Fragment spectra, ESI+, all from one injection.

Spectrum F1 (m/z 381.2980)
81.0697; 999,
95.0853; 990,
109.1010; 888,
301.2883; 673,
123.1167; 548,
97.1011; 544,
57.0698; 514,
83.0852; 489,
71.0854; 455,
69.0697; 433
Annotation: Ion formula C21H42NaO4+; adduct and structure open. Confidence 0.91. Eluted at 19.1 min.
Annotated peaks: 123.1167 = C9H15+; 109.1010 = C8H13+; 97.1011 = C7H13+; 95.0853 = C7H11+; 83.0852 = C6H11+; 81.0697 = C6H9+; 71.0854 = C5H11+; 69.0697 = C5H9+; 57.0698 = C4H9+

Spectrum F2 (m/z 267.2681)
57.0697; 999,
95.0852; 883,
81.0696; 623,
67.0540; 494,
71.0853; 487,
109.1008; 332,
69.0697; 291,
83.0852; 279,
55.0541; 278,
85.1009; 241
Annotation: Ion formula C18H35O+; adduct and structure open. Confidence 1.00. Eluted at 19.1 min.
Annotated peaks: 109.1008 = C8H13+; 95.0852 = C7H11+; 85.1009 = C6H13+; 83.0852 = C6H11+; 81.0696 = C6H9+; 71.0853 = C5H11+; 69.0697 = C5H9+; 67.0540 = C5H7+; 57.0697 = C4H9+; 55.0541 = C4H7+

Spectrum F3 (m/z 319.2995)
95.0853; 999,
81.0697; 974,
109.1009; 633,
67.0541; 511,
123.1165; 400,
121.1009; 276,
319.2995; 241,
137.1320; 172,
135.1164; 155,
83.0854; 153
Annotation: Ion formula C22H39O+; adduct and structure open. Confidence 1.00. Eluted at 19.1 min.
Annotated peaks: 319.2995 = C22H39O+ precursor; 137.1320 = C10H17+; 135.1164 = C10H15+; 123.1165 = C9H15+; 121.1009 = C9H13+; 109.1009 = C8H13+; 95.0853 = C7H11+; 83.0854 = C6H11+; 81.0697 = C6H9+; 67.0541 = C5H7+

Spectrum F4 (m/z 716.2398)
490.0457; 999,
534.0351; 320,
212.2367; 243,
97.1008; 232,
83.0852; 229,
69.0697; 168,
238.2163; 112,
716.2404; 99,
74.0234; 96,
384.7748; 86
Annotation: Level 4: C31H42NO18+. Eluted at 19.6 min.
Annotated peaks: 716.2404 = C31H42NO18+ precursor; 534.0351 = C18H16NO18+; 490.0457 = C17H16NO16+; 238.2163 = C15H28NO+; 212.2367 = C14H30N+; 97.1008 = C7H13+; 83.0852 = C6H11+; 69.0697 = C5H9+

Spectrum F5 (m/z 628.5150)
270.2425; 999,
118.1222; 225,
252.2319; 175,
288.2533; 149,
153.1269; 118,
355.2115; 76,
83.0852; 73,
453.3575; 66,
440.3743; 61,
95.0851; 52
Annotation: Ion C36H70NO7+, likely [M+H]+ of C36H69NO7; structure open. Confidence 0.98. Eluted at 18.9 min.
Candidates for C36H69NO7 [M+H]+, with the chance of each: 16% CCCCCCCC(O)CC(=O)OC(CCCCCCC)CC(=O)OC(CCCCCCC)CC(=O)NC(CO)CC(C)C (in silico); 84% something else
Annotated peaks: 453.3575 = C27H49O5+; 288.2533 = C16H34NO3+; 270.2425 = C16H32NO2+; 252.2319 = C16H30NO+; 153.1269 = C10H17O+; 118.1222 = C6H16NO+; 95.0851 = C7H11+; 83.0852 = C6H11+

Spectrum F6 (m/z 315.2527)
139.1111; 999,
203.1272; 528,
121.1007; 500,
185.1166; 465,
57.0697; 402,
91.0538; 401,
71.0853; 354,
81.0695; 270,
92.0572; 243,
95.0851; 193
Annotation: Tentative: Dibutyl sebacate (C18H34O4, [M+H]+), O(CCCC)C(=O)CCCCCCCCC(=O)OCCCC, or a close isomer. Eluted at 19.3 min.
Annotated peaks: 203.1272 = C10H19O4+; 185.1166 = C10H17O3+; 139.1111 = C9H15O+; 121.1007 = C9H13+; 95.0851 = C7H11+; 91.0538 = C7H7+; 81.0695 = C6H9+; 57.0697 = C4H9+

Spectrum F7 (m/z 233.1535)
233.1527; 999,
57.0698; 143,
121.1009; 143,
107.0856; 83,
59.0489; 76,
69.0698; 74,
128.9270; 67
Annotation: Ion formula C15H21O2+; adduct and structure open. Confidence 0.99. Eluted at 19.1 min.
Annotated peaks: 233.1527 = C15H21O2+ precursor; 121.1009 = C9H13+; 107.0856 = C8H11+; 69.0698 = C5H9+; 59.0489 = C3H7O+; 57.0698 = C4H9+

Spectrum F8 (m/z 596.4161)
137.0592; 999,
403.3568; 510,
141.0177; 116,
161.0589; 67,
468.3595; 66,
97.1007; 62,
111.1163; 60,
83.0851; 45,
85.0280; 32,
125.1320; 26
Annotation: Ion C33H58NO8+, likely [M+NH4]+ of C33H54O8; structure open. Confidence 0.95. Eluted at 19.5 min.
Annotated peaks: 403.3568 = C27H47O2+; 161.0589 = C10H9O2+; 141.0177 = C6H5O4+; 137.0592 = C8H9O2+; 111.1163 = C8H15+; 97.1007 = C7H13+; 83.0851 = C6H11+

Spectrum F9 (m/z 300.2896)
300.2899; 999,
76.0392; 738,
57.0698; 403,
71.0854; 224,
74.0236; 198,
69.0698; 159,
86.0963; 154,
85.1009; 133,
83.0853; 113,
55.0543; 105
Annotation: Ion C18H38NO2+, likely [M+H]+ of C18H37NO2; structure open. Likely class: Carboxylic acids and derivatives. Confidence 0.96. Eluted at 19.4 min.
Annotated peaks: 300.2899 = C18H38NO2+ precursor; 86.0963 = C5H12N+; 85.1009 = C6H13+; 83.0853 = C6H11+; 76.0392 = C2H6NO2+; 74.0236 = C2H4NO2+; 71.0854 = C5H11+; 69.0698 = C5H9+; 57.0698 = C4H9+; 55.0543 = C4H7+

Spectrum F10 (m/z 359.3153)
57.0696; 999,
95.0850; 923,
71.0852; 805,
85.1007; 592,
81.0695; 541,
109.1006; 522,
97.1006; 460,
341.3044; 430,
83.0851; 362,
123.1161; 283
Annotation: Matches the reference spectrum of MG 18:0: C21H42O4, ion [M+H]+. Branching and the place of the chain on the backbone are not determined. Eluted at 18.8 min.
Annotated peaks: 341.3044 = C21H41O3+; 123.1161 = C9H15+; 109.1006 = C8H13+; 97.1006 = C7H13+; 95.0850 = C7H11+; 85.1007 = C6H13+; 83.0851 = C6H11+; 81.0695 = C6H9+; 71.0852 = C5H11+; 57.0696 = C4H9+

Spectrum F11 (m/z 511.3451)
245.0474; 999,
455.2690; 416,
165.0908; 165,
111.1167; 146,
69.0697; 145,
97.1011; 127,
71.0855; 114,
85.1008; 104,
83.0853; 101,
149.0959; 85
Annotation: Ion C29H51O5S+, likely [M+H]+ of C29H50O5S; structure open. Likely class: Prenol lipids. Confidence 0.91. Eluted at 19.2 min.
Candidates for C29H50O5S [M+H]+, with the chance of each: 19% Cc1c(C)c2c(c(C)c1OS(=O)(=O)O)CCC(C)(CCCC(C)CCCC(C)CCCC(C)C)O2 (in silico); 81% something else
Annotated peaks: 245.0474 = C10H13O5S+; 165.0908 = C10H13O2+; 149.0959 = C10H13O+; 111.1167 = C8H15+; 97.1011 = C7H13+; 85.1008 = C6H13+; 83.0853 = C6H11+; 71.0855 = C5H11+; 69.0697 = C5H9+

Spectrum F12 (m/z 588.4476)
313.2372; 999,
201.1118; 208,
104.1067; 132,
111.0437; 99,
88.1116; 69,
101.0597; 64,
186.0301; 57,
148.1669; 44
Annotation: Ion C32H62NO8+, likely [M+NH4]+ of C32H58O8; structure open. Confidence 0.94. Eluted at 18.6 min.
Annotated peaks: 313.2372 = C18H33O4+; 201.1118 = C10H17O4+; 111.0437 = C6H7O2+; 101.0597 = C5H9O2+

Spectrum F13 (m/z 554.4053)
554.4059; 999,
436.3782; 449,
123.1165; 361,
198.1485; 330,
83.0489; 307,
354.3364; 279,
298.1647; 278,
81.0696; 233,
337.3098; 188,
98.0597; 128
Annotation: Ion C31H56NO7+, likely [M+H]+ of C31H55NO7; structure open. Confidence 0.93. Eluted at 18.9 min.
Annotated peaks: 554.4059 = C31H56NO7+ precursor; 436.3782 = C27H50NO3+; 354.3364 = C22H44NO2+; 337.3098 = C22H41O2+; 298.1647 = C15H24NO5+; 198.1485 = C11H20NO2+; 123.1165 = C9H15+; 98.0597 = C5H8NO+; 83.0489 = C5H7O+; 81.0696 = C6H9+

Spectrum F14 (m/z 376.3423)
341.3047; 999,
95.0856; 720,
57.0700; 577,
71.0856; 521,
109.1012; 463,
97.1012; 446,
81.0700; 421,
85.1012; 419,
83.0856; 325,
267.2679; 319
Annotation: [M+NH4]+ of MG 18:0, C21H42O4; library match, given at the level the spectrum supports. Eluted at 19.1 min.
Annotated peaks: 341.3047 = C21H41O3+; 267.2679 = C18H35O+; 109.1012 = C8H13+; 97.1012 = C7H13+; 95.0856 = C7H11+; 85.1012 = C6H13+; 83.0856 = C6H11+; 81.0700 = C6H9+; 71.0856 = C5H11+

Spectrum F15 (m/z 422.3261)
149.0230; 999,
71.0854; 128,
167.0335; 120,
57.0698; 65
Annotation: Ion C25H44NO4+, likely [M+NH4]+ of C25H40O4; structure open. Likely class: Benzene and substituted derivatives. Confidence 0.94. Eluted at 19.0 min.
Annotated peaks: 167.0335 = C8H7O4+; 149.0230 = C8H5O3+; 71.0854 = C5H11+; 57.0698 = C4H9+

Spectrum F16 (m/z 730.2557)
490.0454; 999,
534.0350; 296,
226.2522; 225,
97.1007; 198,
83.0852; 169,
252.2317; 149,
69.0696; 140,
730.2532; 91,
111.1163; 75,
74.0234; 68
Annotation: Formula only (level 4): ion C32H44NO18+; adduct uncertain. Eluted at 19.6 min.
Annotated peaks: 730.2532 = C32H44NO18+ precursor; 534.0350 = C18H16NO18+; 490.0454 = C17H16NO16+; 252.2317 = C16H30NO+; 226.2522 = C15H32N+; 111.1163 = C8H15+; 97.1007 = C7H13+; 83.0852 = C6H11+; 69.0696 = C5H9+

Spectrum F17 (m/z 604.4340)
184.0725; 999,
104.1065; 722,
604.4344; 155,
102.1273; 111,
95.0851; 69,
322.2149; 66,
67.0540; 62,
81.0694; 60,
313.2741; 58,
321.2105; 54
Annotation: [M+H]+ of LPC 24:2, C32H62NO7P (rule-based lipid annotation). Eluted at 18.9 min.
Annotated peaks: 604.4344 = C32H63NO7P+ precursor; 322.2149 = C22H28NO+; 184.0725 = C5H15NO4P+; 104.1065 = C5H14NO+; 102.1273 = C6H16N+; 95.0851 = C7H11+; 81.0694 = C6H9+; 67.0540 = C5H7+

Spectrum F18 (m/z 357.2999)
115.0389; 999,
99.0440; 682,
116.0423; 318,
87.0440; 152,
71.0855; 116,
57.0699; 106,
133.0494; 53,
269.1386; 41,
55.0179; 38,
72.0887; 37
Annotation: Ion C21H41O4+, likely [M+H]+ of C21H40O4; structure open. Confidence 0.90. Eluted at 19.1 min.
Candidates for C21H40O4 [M+H]+, with the chance of each: 13% bis(2-ethylhexyl) pentanedioate, CCCCC(CC)COC(=O)CCCC(=O)OCC(CC)CCCC; 3% bis(2-ethylhexyl) 2-methylbutanedioate, CCCCC(CC)COC(=O)CC(C)C(=O)OCC(CC)CCCC; 84% something else
Annotated peaks: 133.0494 = C5H9O4+; 115.0389 = C5H7O3+; 99.0440 = C5H7O2+; 87.0440 = C4H7O2+; 71.0855 = C5H11+; 57.0699 = C4H9+

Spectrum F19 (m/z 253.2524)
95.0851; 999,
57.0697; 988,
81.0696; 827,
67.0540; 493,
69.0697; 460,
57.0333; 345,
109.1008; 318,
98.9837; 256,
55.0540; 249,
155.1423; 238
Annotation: Ion formula C17H33O+; adduct and structure open. Confidence 1.00. Eluted at 18.9 min.
Annotated peaks: 155.1423 = C10H19O+; 109.1008 = C8H13+; 95.0851 = C7H11+; 81.0696 = C6H9+; 69.0697 = C5H9+; 67.0540 = C5H7+; 57.0697 = C4H9+; 57.0333 = C3H5O+; 55.0540 = C4H7+

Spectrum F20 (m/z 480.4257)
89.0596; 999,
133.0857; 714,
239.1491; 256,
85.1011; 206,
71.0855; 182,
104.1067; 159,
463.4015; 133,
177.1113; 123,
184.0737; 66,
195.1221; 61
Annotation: Ion C26H58NO6+, likely [M+NH4]+ of C26H54O6; structure open. Confidence 0.95. Eluted at 18.7 min.
Candidates for C26H54O6 [M+NH4]+, with the chance of each: 48% 2-[2-[2-[2-(2-hexadecoxyethoxy)ethoxy]ethoxy]ethoxy]ethanol, CCCCCCCCCCCCCCCCOCCOCCOCCOCCOCCO; 52% something else
Annotated peaks: 239.1491 = C10H23O6+; 195.1221 = C8H19O5+; 85.1011 = C6H13+; 71.0855 = C5H11+

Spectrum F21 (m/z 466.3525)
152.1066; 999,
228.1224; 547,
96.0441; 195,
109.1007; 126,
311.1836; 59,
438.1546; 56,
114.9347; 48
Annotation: Ion formula probably C27H48NO5+. Confidence 0.81. Eluted at 18.7 min.
Annotated peaks: 311.1836 = C17H27O5+; 228.1224 = C11H18NO4+; 152.1066 = C9H14NO+; 109.1007 = C8H13+; 96.0441 = C5H6NO+

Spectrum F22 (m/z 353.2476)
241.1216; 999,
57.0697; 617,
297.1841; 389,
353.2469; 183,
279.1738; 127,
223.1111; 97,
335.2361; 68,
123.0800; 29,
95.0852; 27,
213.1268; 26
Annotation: Ion formula C24H33O2+; adduct and structure open. May be an in-source fragment. Confidence 1.00. Eluted at 18.8 min.
Annotated peaks: 353.2469 = C24H33O2+ precursor; 335.2361 = C24H31O+; 297.1841 = C20H25O2+; 279.1738 = C20H23O+; 241.1216 = C16H17O2+; 223.1111 = C16H15O+; 57.0697 = C4H9+

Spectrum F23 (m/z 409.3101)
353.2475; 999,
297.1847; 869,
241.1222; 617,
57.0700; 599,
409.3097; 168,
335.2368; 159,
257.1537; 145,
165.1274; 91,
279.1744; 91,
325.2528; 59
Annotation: Ion C28H41O2+, likely [M+H]+ of C28H40O2; structure open. Confidence 0.88. Eluted at 18.8 min.
Candidates for C28H40O2 [M+H]+, with the chance of each: 34% CC(C)(C)C1=CC(=C2C=C(C(C)(C)C)C(=O)C(C(C)(C)C)=C2)C=C(C(C)(C)C)C1=O; 10% CC(C)(C)C1=CC(=C2C=C(C(C)(C)C)C=C(C(C)(C)C)C2=O)C(=O)C(C(C)(C)C)=C1; 6% CCC(C)C1=CC(=C2C=C(C(C)CC)C(=O)C(C(C)CC)=C2)C=C(C(C)CC)C1=O; 3% CC(C)(C)C1=CC(=O)C=C(C(C)(C)C)C1=C1C(C(C)(C)C)=CC(=O)C=C1C(C)(C)C; 47% something else
Annotated peaks: 409.3097 = C28H41O2+ precursor; 353.2475 = C24H33O2+; 335.2368 = C24H31O+; 325.2528 = C23H33O+; 297.1847 = C20H25O2+; 279.1744 = C20H23O+; 257.1537 = C17H21O2+; 241.1222 = C16H17O2+; 165.1274 = C11H17O+; 57.0700 = C4H9+

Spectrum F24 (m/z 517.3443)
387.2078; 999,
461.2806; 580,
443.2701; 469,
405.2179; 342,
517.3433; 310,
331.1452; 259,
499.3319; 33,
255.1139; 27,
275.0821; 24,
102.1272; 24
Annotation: Not annotated. Eluted at 18.7 min.

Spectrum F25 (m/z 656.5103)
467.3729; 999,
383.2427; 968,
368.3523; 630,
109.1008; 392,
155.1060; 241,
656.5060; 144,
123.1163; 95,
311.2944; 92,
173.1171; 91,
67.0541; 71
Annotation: Ion formula C37H70NO8+; adduct and structure open. Confidence 0.99. Eluted at 19.5 min.
Annotated peaks: 656.5060 = C37H70NO8+ precursor; 467.3729 = C28H51O5+; 383.2427 = C21H35O6+; 368.3523 = C23H46NO2+; 311.2944 = C20H39O2+; 173.1171 = C9H17O3+; 155.1060 = C9H15O2+; 123.1163 = C9H15+; 109.1008 = C8H13+; 67.0541 = C5H7+

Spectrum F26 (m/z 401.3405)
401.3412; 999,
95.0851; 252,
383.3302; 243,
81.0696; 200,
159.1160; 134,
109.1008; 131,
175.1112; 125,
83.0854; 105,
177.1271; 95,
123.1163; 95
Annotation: Ion formula C27H45O2+; adduct and structure open. Likely class: Steroids and steroid derivatives. Confidence 1.00. Eluted at 19.0 min.
Annotated peaks: 401.3412 = C27H45O2+ precursor; 383.3302 = C27H43O+; 177.1271 = C12H17O+; 175.1112 = C12H15O+; 159.1160 = C12H15+; 123.1163 = C9H15+; 109.1008 = C8H13+; 95.0851 = C7H11+; 83.0854 = C6H11+; 81.0696 = C6H9+

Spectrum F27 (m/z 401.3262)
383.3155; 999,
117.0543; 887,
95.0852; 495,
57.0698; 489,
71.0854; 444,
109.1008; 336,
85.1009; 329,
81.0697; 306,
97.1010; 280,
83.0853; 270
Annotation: Ion C23H45O5+, likely [M+H]+ of C23H44O5; structure open. Confidence 1.00. Eluted at 19.6 min.
Annotated peaks: 383.3155 = C23H43O4+; 117.0543 = C5H9O3+; 109.1008 = C8H13+; 97.1010 = C7H13+; 95.0852 = C7H11+; 85.1009 = C6H13+; 83.0853 = C6H11+; 81.0697 = C6H9+; 71.0854 = C5H11+; 57.0698 = C4H9+

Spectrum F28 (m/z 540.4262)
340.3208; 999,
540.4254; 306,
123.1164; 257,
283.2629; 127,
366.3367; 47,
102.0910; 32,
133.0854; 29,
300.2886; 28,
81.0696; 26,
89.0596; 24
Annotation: Ion formula C31H58NO6+; adduct and structure open. Confidence 0.99. Eluted at 19.6 min.
Annotated peaks: 540.4254 = C31H58NO6+ precursor; 366.3367 = C23H44NO2+; 340.3208 = C21H42NO2+; 283.2629 = C18H35O2+; 123.1164 = C9H15+

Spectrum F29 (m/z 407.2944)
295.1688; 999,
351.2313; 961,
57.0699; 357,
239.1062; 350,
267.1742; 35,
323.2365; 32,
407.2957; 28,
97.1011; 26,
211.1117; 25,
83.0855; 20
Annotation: Ion formula probably C28H39O2+. Confidence 0.71. Eluted at 18.8 min.
Annotated peaks: 407.2957 = C28H39O2+ precursor; 351.2313 = C24H31O2+; 295.1688 = C20H23O2+; 239.1062 = C16H15O2+; 57.0699 = C4H9+

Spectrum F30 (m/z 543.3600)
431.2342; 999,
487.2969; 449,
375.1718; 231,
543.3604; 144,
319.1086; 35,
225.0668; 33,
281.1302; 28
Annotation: Ion C33H52O4P+, likely [M+H]+ of C33H51O4P; structure open. Confidence 0.91. Eluted at 19.6 min.
Candidates for C33H51O4P [M+H]+, with the chance of each: 14% CCC(C)OP1(=O)Oc2c(cc(C(C)(C)C)cc2C(C)(C)C)Cc2cc(C(C)(C)C)cc(C(C)(C)C)c2O1; 86% something else
Annotated peaks: 543.3604 = C33H52O4P+ precursor; 487.2969 = C29H44O4P+; 431.2342 = C25H36O4P+; 375.1718 = C21H28O4P+

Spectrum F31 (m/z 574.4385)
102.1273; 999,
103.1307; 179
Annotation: Unknown. Eluted at 19.6 min.

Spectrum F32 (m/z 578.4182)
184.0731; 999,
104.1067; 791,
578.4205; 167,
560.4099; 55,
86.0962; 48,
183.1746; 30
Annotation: [M+H]+ of LPC 22:1, C30H60NO7P (rule-based lipid annotation). Double-bond position and branching are not determined. Eluted at 18.6 min.
Annotated peaks: 578.4205 = C30H61NO7P+ precursor; 184.0731 = C5H15NO4P+; 104.1067 = C5H14NO+; 86.0962 = C5H12N+

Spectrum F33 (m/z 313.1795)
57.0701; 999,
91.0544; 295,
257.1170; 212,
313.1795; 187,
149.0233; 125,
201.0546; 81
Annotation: Ion formula probably C20H25O3+. Confidence 0.60. Eluted at 18.8 min.
Annotated peaks: 313.1795 = C20H25O3+ precursor; 257.1170 = C16H17O3+; 201.0546 = C12H9O3+; 149.0233 = C8H5O3+; 91.0544 = C7H7+; 57.0701 = C4H9+

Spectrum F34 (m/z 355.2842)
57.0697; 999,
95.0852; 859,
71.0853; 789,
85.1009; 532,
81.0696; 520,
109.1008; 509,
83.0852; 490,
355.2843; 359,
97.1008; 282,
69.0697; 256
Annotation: Ion formula C21H39O4+; adduct and structure open. Confidence 1.00. Eluted at 18.8 min.
Annotated peaks: 355.2843 = C21H39O4+ precursor; 109.1008 = C8H13+; 97.1008 = C7H13+; 95.0852 = C7H11+; 85.1009 = C6H13+; 83.0852 = C6H11+; 81.0696 = C6H9+; 71.0853 = C5H11+; 69.0697 = C5H9+; 57.0697 = C4H9+

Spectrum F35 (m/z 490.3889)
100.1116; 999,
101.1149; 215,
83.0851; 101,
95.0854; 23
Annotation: Ion formula C30H52NO4+; adduct and structure open. Likely class: Steroids and steroid derivatives. Confidence 0.99. Eluted at 19.0 min.
Annotated peaks: 100.1116 = C6H14N+; 83.0851 = C6H11+

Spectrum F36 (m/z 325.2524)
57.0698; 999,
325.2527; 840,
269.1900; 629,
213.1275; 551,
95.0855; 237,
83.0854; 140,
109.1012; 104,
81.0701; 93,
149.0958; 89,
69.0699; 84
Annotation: Ion formula C23H33O+; adduct and structure open. Confidence 0.99. Eluted at 18.9 min.
Annotated peaks: 325.2527 = C23H33O+ precursor; 269.1900 = C19H25O+; 213.1275 = C15H17O+; 149.0958 = C10H13O+; 109.1012 = C8H13+; 95.0855 = C7H11+; 83.0854 = C6H11+; 81.0701 = C6H9+; 69.0699 = C5H9+; 57.0698 = C4H9+

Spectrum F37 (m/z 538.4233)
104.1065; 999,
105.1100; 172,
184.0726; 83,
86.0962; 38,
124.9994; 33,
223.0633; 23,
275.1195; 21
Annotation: Ion formula C28H61NO6P+; adduct and structure open. Confidence 1.00. Eluted at 19.4 min.
Annotated peaks: 184.0726 = C5H15NO4P+; 104.1065 = C5H14NO+

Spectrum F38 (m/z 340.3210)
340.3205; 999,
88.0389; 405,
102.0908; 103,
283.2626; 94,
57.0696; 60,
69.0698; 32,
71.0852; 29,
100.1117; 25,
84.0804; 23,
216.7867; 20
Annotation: Ion formula C21H42NO2+; adduct and structure open. Confidence 0.99. Eluted at 19.3 min.
Annotated peaks: 340.3205 = C21H42NO2+ precursor; 283.2626 = C18H35O2+; 102.0908 = C5H12NO+; 100.1117 = C6H14N+; 88.0389 = C3H6NO2+; 84.0804 = C5H10N+; 71.0852 = C5H11+; 69.0698 = C5H9+; 57.0696 = C4H9+

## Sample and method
Source: Homo sapiens
MS platform: Orbitrap Eclipse
Material: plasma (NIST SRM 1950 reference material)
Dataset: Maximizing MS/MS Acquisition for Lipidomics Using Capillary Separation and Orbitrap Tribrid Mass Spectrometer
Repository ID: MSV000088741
